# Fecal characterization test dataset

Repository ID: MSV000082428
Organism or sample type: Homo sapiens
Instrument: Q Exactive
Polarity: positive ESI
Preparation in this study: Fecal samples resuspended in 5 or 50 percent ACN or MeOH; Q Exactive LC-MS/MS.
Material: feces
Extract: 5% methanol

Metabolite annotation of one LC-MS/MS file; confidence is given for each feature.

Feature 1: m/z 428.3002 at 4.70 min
85.0285 ... 1000 = C4H5O2+
428.3007 ... 1000 = C23H42NO6+ precursor
60.0812 ... 314 = C3H10N+
249.1848 ... 295 = C16H25O2+
121.1011 ... 289 = C9H13+
135.1167 ... 115 = C10H15+
356.2665 ... 114
133.1012 ... 109 = C10H13+
93.0699 ... 105 = C7H9+
81.0700 ... 98 = C6H9+
107.0854 ... 97 = C8H11+
137.0960 ... 97 = C9H13O+
144.1018 ... 93 = C7H14NO2+
95.0856 ... 92 = C7H11+
83.0856 ... 91 = C6H11+
351.2166 ... 88 = C20H31O5+ (C3H11NO lost)
213.1637 ... 87 = C16H21+
147.1167 ... 83 = C11H15+
Call: Level 3: CAR 16:2;O2 | C23H41NO6 | [M+H]+.

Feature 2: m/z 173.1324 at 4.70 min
173.1325 ... 1000 = C13H17+ precursor
131.0855 ... 331 = C10H11+ (C3H6 lost)
145.1011 ... 198 = C11H13+ (C2H4 lost)
158.1091 ... 103 = C12H14+•
117.0698 ... 87 = C9H9+ (C4H8 lost)
67.0545 ... 66 = C5H7+
109.1012 ... 52 = C8H13+ (C5H4 lost)
119.0857 ... 42 = C9H11+ (C4H6 lost)
105.0698 ... 42 = C8H9+ (C5H8 lost)
91.0542 ... 36 = C7H7+ (C6H10 lost)
81.0700 ... 35 = C6H9+ (C7H8 lost)
144.0935 ... 30
143.0857 ... 26 = C11H11+ (C2H6 lost)
146.0597 ... 20
129.0697 ... 19 = C10H9+ (C3H8 lost)
93.0700 ... 18 = C7H9+ (C6H8 lost)
146.1044 ... 18
132.0890 ... 13
Call: The ion is C13H17+.

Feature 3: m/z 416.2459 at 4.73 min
216.1053 ... 1000 = C10H18NO2S+
416.2475 ... 648 = C21H38NO5S+ precursor
167.0703 ... 596 = C9H11O3+
181.0499 ... 436 = C9H9O4+
95.0855 ... 357 = C7H11+
370.2405 ... 336 = C20H36NO3S+ (CH2O2 lost)
170.0997 ... 306 = C9H16NS+
81.0700 ... 279 = C6H9+
119.0855 ... 245 = C9H11+
107.0854 ... 237 = C8H11+
109.1012 ... 215 = C8H13+
397.3095 ... 213
242.1213 ... 197 = C12H20NO2S+
121.1010 ... 187 = C9H13+
230.1214 ... 182 = C11H20NO2S+
93.0700 ... 180 = C7H9+
133.1009 ... 174 = C10H13+
145.1004 ... 164 = C11H13+
Call: Best formula C21H37NO5S as [M+H]+; not identified further.
